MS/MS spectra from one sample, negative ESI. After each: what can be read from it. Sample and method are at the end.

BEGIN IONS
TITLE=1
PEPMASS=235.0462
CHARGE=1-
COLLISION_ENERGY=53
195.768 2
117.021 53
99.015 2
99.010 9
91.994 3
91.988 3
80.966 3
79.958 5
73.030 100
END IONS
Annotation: Ion formula C8H11O8-; adduct and structure open. tR 114 s.
Assigned peaks: m/z 73.030 C3H5O2-

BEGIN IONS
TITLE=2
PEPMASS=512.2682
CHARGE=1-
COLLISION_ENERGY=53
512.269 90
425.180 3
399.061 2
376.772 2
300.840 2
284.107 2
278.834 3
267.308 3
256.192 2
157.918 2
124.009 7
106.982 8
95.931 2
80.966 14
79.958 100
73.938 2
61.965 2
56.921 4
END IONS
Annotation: Ion C26H42NO7S-, likely [M-H]- of C26H43NO7S; structure open. Likely class: Steroids and steroid derivatives. tR 117 s.
Possible structures for C26H43NO7S [M-H]- (probability): CC(C=CC(=O)NCCS(=O)(=O)O)C1CCC2C3C(O)C(O)C4CC(O)CCC4(C)C3CCC12C, p=9%; CC(CCC(=O)NCCS(=O)(=O)O)C1CCC2C3C(O)C=C4CC(O)CCC4(C)C3CC(O)C12C (in silico), p=4%; other, p=87%
Assigned peaks: m/z 80.966 HO3S-; m/z 512.269 C26H42NO7S- precursor

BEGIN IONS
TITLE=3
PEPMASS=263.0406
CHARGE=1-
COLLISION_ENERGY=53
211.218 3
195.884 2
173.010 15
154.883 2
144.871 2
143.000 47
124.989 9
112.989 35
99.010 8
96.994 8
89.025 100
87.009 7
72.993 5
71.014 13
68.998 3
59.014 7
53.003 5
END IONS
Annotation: Ion formula C9H11O9-; adduct and structure open. tR 127 s.
Possible structures for C9H12O9 [M-H]- (probability): CC(O)C(=O)OC(O)(CO)C1OC(=O)C(O)=C1O, p=7%; CC(O)C(=O)OC1(CO)OC(=O)C(CO)OC1=O, p=7%; other, p=86%
Assigned peaks: m/z 53.003 C3HO-; m/z 59.014 C2H3O2-; m/z 71.014 C3H3O2-; m/z 72.993 C2HO3-; m/z 87.009 C3H3O3-; m/z 89.025 C3H5O3-; m/z 96.994 C4HO3-; m/z 99.010 C4H3O3-; m/z 143.000 C5H3O5-; m/z 173.010 C6H5O6- loss of C3H6O3

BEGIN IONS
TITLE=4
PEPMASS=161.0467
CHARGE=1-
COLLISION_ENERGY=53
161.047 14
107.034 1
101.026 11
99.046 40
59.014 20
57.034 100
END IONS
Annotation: Ion formula C6H9O5-; adduct and structure open. tR 130 s.
Assigned peaks: m/z 57.034 C3H5O-; m/z 59.014 C2H3O2-; m/z 99.046 C5H7O2- loss of CH2O3; m/z 101.026 C4H5O3- loss of C2H4O2; m/z 161.047 C6H9O5- precursor

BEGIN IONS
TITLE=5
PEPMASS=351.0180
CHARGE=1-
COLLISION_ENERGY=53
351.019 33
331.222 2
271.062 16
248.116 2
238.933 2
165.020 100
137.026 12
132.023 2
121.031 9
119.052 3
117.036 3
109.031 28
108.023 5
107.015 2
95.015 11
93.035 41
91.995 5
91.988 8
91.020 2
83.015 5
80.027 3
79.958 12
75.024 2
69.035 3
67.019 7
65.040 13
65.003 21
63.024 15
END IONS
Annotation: Ion C15H11O8S-, likely [M-H]- of C15H12O8S; structure open. tR 140 s.
Assigned peaks: m/z 63.024 C5H3-; m/z 65.003 C4HO-; m/z 65.040 C5H5-; m/z 67.019 C4H3O-; m/z 83.015 C4H3O2-; m/z 93.035 C6H5O-; m/z 95.015 C5H3O2-; m/z 165.020 C8H5O4-; m/z 271.062 C15H11O5- loss of SO3; m/z 351.019 C15H11O8S- precursor

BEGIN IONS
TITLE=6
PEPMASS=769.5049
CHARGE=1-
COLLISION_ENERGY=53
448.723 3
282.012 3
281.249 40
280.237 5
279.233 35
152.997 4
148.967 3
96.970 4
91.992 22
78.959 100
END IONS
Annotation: Head-group and chain ions give phosphatidylglycerol (or its isomer BMP): PG 18:2_18:2, C42H75O10P, [M-H]-. tR 157 s.
Assigned peaks: m/z 78.959 O3P-; m/z 152.997 C3H6O5P-; m/z 279.233 C18H31O2-; m/z 281.249 C18H33O2-

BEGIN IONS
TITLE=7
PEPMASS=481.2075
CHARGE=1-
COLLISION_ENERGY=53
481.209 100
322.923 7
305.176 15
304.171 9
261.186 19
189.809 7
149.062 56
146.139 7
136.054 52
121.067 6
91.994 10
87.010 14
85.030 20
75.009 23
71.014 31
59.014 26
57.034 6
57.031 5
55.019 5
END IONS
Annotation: Ion C24H33O10-, likely [M-H]- of C24H34O10; structure open. tR 169 s.
Assigned peaks: m/z 55.019 C3H3O-; m/z 57.034 C3H5O-; m/z 59.014 C2H3O2-; m/z 71.014 C3H3O2-; m/z 75.009 C2H3O3-; m/z 85.030 C4H5O2-; m/z 87.010 C3H3O3-; m/z 121.067 C8H9O-; m/z 149.062 C9H9O2-; m/z 261.186 C17H25O2-; m/z 305.176 C18H25O4-; m/z 481.209 C24H33O10- precursor

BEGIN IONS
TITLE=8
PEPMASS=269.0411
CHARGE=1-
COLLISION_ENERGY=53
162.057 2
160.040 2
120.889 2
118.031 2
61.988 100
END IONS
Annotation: Ion formula C10H9N2O7-; adduct and structure open. tR 180 s.

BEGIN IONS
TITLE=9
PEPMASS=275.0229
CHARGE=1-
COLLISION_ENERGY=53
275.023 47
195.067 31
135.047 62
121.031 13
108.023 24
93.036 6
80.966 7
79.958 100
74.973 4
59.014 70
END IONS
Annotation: Dihydro-ferulic acid sulfate, C10H12O7S, [M-H]-, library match (level 2). SMILES COc1cc(CCC(=O)O)ccc1OS(=O)(=O)O. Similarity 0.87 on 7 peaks. tR 199 s.
Assigned peaks: m/z 59.014 C2H3O2- acetate or sugar cross-ring ion; m/z 80.966 HO3S-; m/z 93.036 C6H5O-; m/z 275.023 C10H11O7S- precursor

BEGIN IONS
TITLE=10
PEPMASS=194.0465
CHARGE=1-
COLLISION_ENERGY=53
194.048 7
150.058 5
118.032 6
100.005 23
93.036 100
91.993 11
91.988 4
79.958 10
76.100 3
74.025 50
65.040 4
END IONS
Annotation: 4-Hydroxyhippuric acid, C9H9NO4, [M-H]-, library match (level 2). SMILES c1cc(O)ccc1C(=O)NCC(=O)O. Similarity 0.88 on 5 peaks. tR 202 s.
Assigned peaks: m/z 65.040 C5H5-; m/z 74.025 C2H4NO2- glycinate; m/z 93.036 C6H5O-; m/z 100.005 C3H2NO3- loss of C6H6O; m/z 194.048 C9H8NO4- precursor

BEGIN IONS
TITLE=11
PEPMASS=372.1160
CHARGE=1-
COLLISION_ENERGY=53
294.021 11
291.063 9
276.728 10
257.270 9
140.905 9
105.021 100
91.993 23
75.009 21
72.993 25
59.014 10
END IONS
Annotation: Ion formula C13H18N5O8-; adduct and structure open. Another ion of the same compound would help confirm this. tR 261 s.
Assigned peaks: m/z 59.014 C2H3O2-; m/z 72.993 C2HO3-; m/z 75.009 C2H3O3-; m/z 105.021 C4HN4-

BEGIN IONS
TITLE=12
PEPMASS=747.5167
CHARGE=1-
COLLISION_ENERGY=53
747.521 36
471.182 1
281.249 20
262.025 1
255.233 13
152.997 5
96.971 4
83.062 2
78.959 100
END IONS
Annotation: PG 16:0_18:1, C40H77O10P, [M-H]-; phosphatidylglycerol (or its isomer BMP) by its class-specific fragments. tR 270 s.
Assigned peaks: m/z 78.959 O3P-; m/z 255.233 C16H31O2-; m/z 281.249 C18H33O2-; m/z 747.521 C40H76O10P- precursor

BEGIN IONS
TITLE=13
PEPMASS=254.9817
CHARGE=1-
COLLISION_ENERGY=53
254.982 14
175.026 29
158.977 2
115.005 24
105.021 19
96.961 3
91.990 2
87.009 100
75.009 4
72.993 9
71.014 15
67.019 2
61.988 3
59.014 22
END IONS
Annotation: Ion C6H7O9S-, likely [M-H]- of C6H8O9S; structure open. tR 280 s.
Possible structures for C6H8O9S [M-H]- (probability): ascorbic acid 2-sulfate, O=C1OC(C(O)CO)C(O)=C1OS(=O)(=O)O, p=43%; Ascorbic acid 3-sulfate, O=C1OC(C(O)CO)C(OS(=O)(=O)O)=C1O, p=20%; other, p=37%
Assigned peaks: m/z 59.014 C2H3O2-; m/z 71.014 C3H3O2-; m/z 72.993 C2HO3-; m/z 87.009 C3H3O3-; m/z 175.026 C6H7O6- loss of SO3; m/z 254.982 C6H7O9S- precursor

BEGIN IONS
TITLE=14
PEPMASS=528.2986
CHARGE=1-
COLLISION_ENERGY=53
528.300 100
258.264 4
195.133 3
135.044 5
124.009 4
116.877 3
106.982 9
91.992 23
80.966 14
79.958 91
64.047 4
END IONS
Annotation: Unknown. tR 388 s.

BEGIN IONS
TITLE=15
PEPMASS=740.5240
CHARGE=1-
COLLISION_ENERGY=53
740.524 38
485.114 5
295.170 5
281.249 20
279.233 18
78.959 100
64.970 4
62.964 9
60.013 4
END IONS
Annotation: Tentative composition C41H75NO8P-. Likely class: Glycerophospholipids. tR 405 s.
Assigned peaks: m/z 78.959 O3P-; m/z 279.233 C18H31O2-; m/z 281.249 C18H33O2-; m/z 295.170 C20H23O2-; m/z 740.524 C41H75NO8P- precursor

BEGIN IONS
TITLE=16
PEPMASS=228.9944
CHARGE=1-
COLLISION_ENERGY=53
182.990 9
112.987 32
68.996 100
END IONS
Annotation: Ion formula C4H3F6O4-; adduct and structure open. Likely class: Organooxygen compounds. tR 441 s.
Assigned peaks: m/z 68.996 CF3-; m/z 182.990 C3HF6O2- loss of CH2O2

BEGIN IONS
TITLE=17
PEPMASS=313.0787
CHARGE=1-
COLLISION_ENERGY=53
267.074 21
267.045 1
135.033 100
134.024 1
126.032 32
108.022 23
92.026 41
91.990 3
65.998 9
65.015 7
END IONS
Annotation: Ion formula C11H13N4O7-; adduct and structure open. tR 441 s.
Assigned peaks: m/z 65.015 C3HN2-; m/z 65.998 C3NO-; m/z 92.026 C4H2N3-; m/z 108.022 C6H4O2-•; m/z 126.032 C6H6O3-•; m/z 135.033 C7H5NO2-•; m/z 267.074 C10H11N4O5- loss of CH2O2

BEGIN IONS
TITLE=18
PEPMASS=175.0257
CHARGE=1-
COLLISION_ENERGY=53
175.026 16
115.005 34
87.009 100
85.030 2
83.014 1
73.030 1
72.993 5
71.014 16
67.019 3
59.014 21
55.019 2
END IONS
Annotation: Ion formula C6H7O6-; adduct and structure open. tR 447 s.
Assigned peaks: m/z 59.014 C2H3O2-; m/z 71.014 C3H3O2-; m/z 72.993 C2HO3-; m/z 87.009 C3H3O3- loss of C3H4O3; m/z 175.026 C6H7O6- precursor

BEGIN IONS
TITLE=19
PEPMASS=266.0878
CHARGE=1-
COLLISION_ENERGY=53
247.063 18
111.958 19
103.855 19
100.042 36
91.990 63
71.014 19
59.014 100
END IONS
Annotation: Ion formula C9H16NO8-; adduct and structure open. tR 451 s.
Assigned peaks: m/z 59.014 C2H3O2-; m/z 71.014 C3H3O2-

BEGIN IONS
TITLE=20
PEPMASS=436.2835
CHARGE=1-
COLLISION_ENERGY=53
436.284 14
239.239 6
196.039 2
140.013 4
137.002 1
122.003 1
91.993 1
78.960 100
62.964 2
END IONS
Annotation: Ion C21H43NO6P-, likely [M-H]- of C21H44NO6P; structure open. tR 460 s.
Assigned peaks: m/z 78.960 O3P-; m/z 239.239 C16H31O-; m/z 436.284 C21H43NO6P- precursor

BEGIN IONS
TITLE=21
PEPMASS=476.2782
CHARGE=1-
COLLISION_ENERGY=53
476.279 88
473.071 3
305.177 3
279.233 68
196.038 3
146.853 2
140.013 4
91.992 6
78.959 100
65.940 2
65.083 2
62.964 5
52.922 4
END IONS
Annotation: Lipid: LPE 18:2 (C23H44NO7P, [M-H]-). tR 461 s.
Assigned peaks: m/z 78.959 O3P-; m/z 279.233 C18H31O2-; m/z 476.279 C23H43NO7P- precursor

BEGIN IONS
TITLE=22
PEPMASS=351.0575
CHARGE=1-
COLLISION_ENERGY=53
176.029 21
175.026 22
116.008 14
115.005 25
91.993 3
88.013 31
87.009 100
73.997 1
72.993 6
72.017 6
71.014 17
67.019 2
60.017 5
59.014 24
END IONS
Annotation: Ion formula C12H15O12-; adduct and structure open. tR 467 s.
Assigned peaks: m/z 59.014 C2H3O2-; m/z 71.014 C3H3O2-; m/z 72.993 C2HO3-; m/z 87.009 C3H3O3-; m/z 175.026 C6H7O6-

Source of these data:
Organism or sample type: Mus musculus
Mass spectrometer: Thermo Q Exactive Orbitrap
Preparation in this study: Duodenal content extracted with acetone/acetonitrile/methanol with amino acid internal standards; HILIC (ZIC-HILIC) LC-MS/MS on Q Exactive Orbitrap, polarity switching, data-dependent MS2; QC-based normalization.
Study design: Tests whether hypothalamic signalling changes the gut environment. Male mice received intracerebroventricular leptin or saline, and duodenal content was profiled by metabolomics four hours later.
Treatment: vehicle (saline)
Material: duodenum intestinal content
Time: 4 h after injection
Sample metadata: sample source: Intestinal content
Title: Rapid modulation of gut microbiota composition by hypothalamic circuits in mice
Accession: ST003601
